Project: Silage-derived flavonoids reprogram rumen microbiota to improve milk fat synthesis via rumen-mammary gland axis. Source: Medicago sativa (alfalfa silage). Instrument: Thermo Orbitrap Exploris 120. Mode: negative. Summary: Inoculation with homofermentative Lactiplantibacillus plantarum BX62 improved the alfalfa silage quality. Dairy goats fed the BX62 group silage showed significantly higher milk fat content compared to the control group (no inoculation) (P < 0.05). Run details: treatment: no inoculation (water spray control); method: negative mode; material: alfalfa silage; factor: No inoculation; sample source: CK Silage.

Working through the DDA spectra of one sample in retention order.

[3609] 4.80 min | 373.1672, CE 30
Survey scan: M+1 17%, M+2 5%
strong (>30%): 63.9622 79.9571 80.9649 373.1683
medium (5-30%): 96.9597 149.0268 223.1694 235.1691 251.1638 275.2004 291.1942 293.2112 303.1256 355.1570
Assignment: Assigned ions: 355.1570 C18H27O5S-, 293.2112 C18H29O3-, 275.2004 C18H27O2-, 235.1691 C15H23O2-, 223.1694 C14H23O2-, 80.9649 HO3S-. Ion C18H29O6S-, likely [M-H]- of C18H30O6S; structure open. (p = 0.99)

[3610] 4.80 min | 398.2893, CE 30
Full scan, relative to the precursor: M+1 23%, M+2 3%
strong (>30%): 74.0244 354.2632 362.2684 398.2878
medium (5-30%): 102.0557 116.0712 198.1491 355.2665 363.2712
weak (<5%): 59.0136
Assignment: Ion C22H40NO5-, likely [M-H]- of C22H41NO5; structure open. Class: Carboxylic acids and derivatives. (p = 0.99)

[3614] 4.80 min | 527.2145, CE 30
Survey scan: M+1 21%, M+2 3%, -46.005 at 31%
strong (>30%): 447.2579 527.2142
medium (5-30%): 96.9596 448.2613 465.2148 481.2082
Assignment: Main product ions: 447.2579 C22H39O9-, 96.9596 HO4S-. The ion is C22H39O12S-. Class: Fatty Acyls. (p = 0.96)

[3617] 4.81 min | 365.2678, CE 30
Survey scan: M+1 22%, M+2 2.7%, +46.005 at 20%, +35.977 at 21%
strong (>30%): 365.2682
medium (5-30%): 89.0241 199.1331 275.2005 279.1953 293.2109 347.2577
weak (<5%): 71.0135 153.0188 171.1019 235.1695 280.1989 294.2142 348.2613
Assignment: Fragments: 347.2577 C22H35O3-, 293.2109 C18H29O3-, 279.1953 C17H27O3-, 275.2005 C18H27O2-, 199.1331 C11H19O3-, 89.0241 C3H5O3-. Ion C22H37O4-, likely [M-H]- of C22H38O4; structure open. (p = 0.94)

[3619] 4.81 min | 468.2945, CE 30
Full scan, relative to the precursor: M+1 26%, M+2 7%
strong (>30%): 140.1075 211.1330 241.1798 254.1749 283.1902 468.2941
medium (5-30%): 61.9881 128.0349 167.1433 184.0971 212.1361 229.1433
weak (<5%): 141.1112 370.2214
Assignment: Peaks explained: 241.1798 C14H25O3-, 211.1330 C12H19O3-, 140.1075 C8H14NO-. Tentative composition C25H42NO7-. (p = 0.78)

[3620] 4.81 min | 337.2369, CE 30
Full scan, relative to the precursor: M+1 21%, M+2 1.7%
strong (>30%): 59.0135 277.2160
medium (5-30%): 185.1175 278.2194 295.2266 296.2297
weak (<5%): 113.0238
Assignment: Main product ions: 295.2266 C18H31O3-, 277.2160 C18H29O2-, 59.0135 C2H3O2-. The ion is C20H33O4-. (p = 1.00)

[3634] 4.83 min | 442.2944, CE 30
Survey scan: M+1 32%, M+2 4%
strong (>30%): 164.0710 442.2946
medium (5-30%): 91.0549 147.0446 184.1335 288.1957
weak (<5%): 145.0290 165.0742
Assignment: Fragments: 288.1957 C18H26NO2-, 184.1335 C10H18NO2-, 164.0710 C9H10NO2-, 147.0446 C9H7O2-, 145.0290 C9H5O2-, 91.0549 C7H7-. Ion C27H40NO4-, likely [M-H]- of C27H41NO4; structure open. Class: Carboxylic acids and derivatives. (p = 0.96)

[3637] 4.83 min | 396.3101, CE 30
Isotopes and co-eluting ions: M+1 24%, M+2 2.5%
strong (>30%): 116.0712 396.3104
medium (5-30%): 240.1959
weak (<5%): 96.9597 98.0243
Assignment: Fragment formulas: 240.1959 C14H26NO2-, 116.0712 C5H10NO2-. Ion C23H42NO4-, likely [M-H]- of C23H43NO4; structure open. Class: Carboxylic acids and derivatives. (p = 0.99)

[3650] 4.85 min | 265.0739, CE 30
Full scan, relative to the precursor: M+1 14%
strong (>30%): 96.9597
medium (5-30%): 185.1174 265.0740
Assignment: Assigned ions: 185.1174 C10H17O3-, 96.9597 HO4S-. Ion C10H17O6S-, likely [M-H]- of C10H18O6S; structure open. (p = 0.99)

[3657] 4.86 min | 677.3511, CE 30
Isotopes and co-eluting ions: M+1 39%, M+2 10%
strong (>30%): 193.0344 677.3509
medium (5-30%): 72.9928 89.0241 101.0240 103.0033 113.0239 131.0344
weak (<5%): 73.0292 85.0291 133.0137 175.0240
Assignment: Peaks explained: 193.0344 C6H9O7-, 113.0239 C5H5O3-, 72.9928 C2HO3-. C36H54O12, [M-H]-: Medicagenic acid 3-O-b-D-glucuronide or an isomer (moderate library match). C1CC2C(C)(CC(O)C(OC3OC(C(=O)O)C(O)C(O)C3O)C2(C)C(=O)O)C2CC=C3C4CC(C)(C)CCC4(C(=O)O)CCC3(C)C12C. Class: Lipids and lipid-like molecules / Steroids and steroid derivatives.

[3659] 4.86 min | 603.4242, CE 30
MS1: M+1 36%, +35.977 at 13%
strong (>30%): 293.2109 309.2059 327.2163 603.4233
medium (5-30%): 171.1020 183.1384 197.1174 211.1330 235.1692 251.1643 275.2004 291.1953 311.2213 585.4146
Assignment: The ion is C36H59O7-. (p = 0.93)

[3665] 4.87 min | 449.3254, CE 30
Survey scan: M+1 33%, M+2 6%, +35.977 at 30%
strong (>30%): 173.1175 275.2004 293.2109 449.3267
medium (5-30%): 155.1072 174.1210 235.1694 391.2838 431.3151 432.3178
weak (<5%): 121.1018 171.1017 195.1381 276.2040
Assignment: Fragment formulas: 293.2109 C18H29O3-, 275.2004 C18H27O2-, 235.1694 C15H23O2-, 173.1175 C9H17O3-. Ion C27H45O5-, likely [M-H]- of C27H46O5; structure open. (p = 0.99)

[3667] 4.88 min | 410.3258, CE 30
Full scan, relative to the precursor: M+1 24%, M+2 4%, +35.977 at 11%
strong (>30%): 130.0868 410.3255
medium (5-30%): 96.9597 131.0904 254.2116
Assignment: Fragment formulas: 254.2116 C15H28NO2-, 130.0868 C6H12NO2-. The ion is C24H44NO4-. Class: Carboxylic acids and derivatives. (p = 1.00)

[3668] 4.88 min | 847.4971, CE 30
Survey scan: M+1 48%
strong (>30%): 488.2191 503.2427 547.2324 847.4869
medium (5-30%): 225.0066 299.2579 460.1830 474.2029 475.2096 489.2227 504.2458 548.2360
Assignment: No annotation.

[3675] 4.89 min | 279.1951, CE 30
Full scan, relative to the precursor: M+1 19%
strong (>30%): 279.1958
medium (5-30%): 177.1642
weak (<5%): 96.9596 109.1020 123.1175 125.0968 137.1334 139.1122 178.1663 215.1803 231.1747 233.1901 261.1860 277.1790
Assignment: Fragment formulas: 233.1901 C16H25O-, 177.1642 C13H21-, 125.0968 C8H13O-. The ion is C17H27O3-. (p = 0.99)

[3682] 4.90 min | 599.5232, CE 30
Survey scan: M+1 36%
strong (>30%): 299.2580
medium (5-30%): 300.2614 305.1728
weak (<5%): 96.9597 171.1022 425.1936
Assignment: The ion is C36H71O6-. Class: Fatty Acyls. (p = 0.97)

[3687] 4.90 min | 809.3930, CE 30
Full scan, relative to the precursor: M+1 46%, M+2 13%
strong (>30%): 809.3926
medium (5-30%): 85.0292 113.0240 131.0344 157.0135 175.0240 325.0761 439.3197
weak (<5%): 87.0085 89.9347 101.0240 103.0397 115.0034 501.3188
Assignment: Fragment formulas: 325.0761 C11H17O11-, 175.0240 C6H7O6-, 131.0344 C5H7O4-. Ion C41H61O16-, likely [M-H]- of C41H62O16; structure open. (p = 0.99)

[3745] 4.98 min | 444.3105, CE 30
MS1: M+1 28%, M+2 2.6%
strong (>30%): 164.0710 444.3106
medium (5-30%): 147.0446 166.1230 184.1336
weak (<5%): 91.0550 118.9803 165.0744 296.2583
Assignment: Fragment formulas: 184.1336 C10H18NO2-, 164.0710 C9H10NO2-, 147.0446 C9H7O2-. Ion C27H42NO4-, likely [M-H]- of C27H43NO4; structure open. Class: Carboxylic acids and derivatives. (p = 0.96)

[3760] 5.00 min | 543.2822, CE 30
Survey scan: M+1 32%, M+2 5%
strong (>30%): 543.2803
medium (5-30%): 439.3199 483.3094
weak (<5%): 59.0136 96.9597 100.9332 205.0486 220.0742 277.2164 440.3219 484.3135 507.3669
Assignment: Unknown.

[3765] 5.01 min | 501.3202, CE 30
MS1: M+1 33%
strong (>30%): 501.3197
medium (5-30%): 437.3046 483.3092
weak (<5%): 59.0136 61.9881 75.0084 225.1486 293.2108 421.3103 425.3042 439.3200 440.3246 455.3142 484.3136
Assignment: Main product ions: 483.3092 C30H43O5-, 439.3200 C29H43O3-, 437.3046 C29H41O3-, 425.3042 C28H41O3-. The ion is C30H45O6-. Class: Prenol lipids. (p = 0.99)

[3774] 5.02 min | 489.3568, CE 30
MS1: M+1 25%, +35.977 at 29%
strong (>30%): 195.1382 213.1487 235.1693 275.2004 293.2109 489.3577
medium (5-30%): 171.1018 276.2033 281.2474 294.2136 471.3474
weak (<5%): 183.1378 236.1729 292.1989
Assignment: Fragment formulas: 293.2109 C18H29O3-, 275.2004 C18H27O2-, 213.1487 C12H21O3-. The ion is C30H49O5-. (p = 0.98)

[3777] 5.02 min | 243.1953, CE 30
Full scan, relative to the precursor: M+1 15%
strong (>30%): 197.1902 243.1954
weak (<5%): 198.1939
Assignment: The ion is C14H27O3-. Class: Fatty Acyls. (p = 1.00)

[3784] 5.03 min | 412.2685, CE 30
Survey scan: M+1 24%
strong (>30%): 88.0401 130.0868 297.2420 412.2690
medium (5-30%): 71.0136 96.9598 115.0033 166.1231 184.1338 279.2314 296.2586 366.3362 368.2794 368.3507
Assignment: Fragments: 368.2794 C21H38NO4-, 297.2420 C18H33O3-, 184.1338 C10H18NO2-, 130.0868 C6H12NO2-, 115.0033 C4H3O4-, 88.0401 C3H6NO2-. Ion C22H38NO6-, likely [M-H]- of C22H39NO6; structure open. Class: Carboxylic acids and derivatives. (p = 0.97)

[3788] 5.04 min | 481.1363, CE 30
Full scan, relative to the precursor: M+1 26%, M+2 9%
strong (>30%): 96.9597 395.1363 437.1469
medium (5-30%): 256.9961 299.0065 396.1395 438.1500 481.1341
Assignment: Assigned ions: 437.1469 C18H29O10S-, 395.1363 C16H27O9S-, 96.9597 HO4S-. Ion C19H29O12S-, likely [M-H]- of C19H30O12S; structure open. (p = 0.95)

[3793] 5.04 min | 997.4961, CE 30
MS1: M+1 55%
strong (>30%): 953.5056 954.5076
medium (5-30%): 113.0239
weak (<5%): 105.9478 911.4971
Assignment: Fragment formulas: 953.5056 C49H77O18-, 911.4971 C47H75O17-, 113.0239 C5H5O3-. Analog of 3-(4'O-Malonyl)Rha(1-2)Gal(1-2)GluA-Soyasaponenol B( NMR) (CC1OC(OC2C(OC3C(OC4CCC5(C)C(CCC6(C)C5CC=C5C7CC(C)(C)CC(O)C7(C)CCC56C)C4(C)CO)OC(C(=O)O)C(O)C3O)OC(CO)C(O)C2O)C(O)C(O)C1OC(=O)CC(=O)O); mass difference -30.0106, -CH2O. That gives C50H78O20 ([M-H]-). The scaffold is a hypothesis.

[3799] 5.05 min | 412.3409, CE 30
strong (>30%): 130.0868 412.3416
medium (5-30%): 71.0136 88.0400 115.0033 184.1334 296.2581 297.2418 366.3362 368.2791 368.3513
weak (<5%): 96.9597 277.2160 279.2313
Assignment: Peaks explained: 368.2791 C21H38NO4-, 297.2418 C18H33O3-, 130.0868 C6H12NO2-, 88.0400 C3H6NO2-. The ion is C24H46NO4-. Class: Carboxylic acids and derivatives. (p = 1.00)

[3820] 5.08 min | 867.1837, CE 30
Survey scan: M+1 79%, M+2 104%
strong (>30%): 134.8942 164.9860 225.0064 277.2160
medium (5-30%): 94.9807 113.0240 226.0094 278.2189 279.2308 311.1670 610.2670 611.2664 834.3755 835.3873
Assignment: Unknown.

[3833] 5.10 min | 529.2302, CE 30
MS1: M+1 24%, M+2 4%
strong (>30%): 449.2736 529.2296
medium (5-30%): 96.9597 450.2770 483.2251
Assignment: Main product ions: 483.2251 C21H39O10S-, 449.2736 C22H41O9-, 96.9597 HO4S-. The ion is C22H41O12S-. (p = 0.95)

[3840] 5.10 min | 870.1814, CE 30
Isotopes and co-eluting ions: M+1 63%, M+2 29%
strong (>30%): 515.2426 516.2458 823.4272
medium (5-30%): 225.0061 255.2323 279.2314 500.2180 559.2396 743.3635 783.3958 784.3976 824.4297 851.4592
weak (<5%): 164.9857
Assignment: No annotation.

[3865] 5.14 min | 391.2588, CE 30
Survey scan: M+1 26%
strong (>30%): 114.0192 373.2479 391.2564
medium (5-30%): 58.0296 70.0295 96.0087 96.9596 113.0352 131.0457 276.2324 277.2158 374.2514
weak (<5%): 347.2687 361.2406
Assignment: Assigned ions: 373.2479 C22H33N2O3-, 131.0457 C4H7N2O3-, 114.0192 C4H4NO3-. Ion C22H35N2O4-, likely [M-H]- of C22H36N2O4; structure open. Class: Carboxylic acids and derivatives. (p = 0.95)
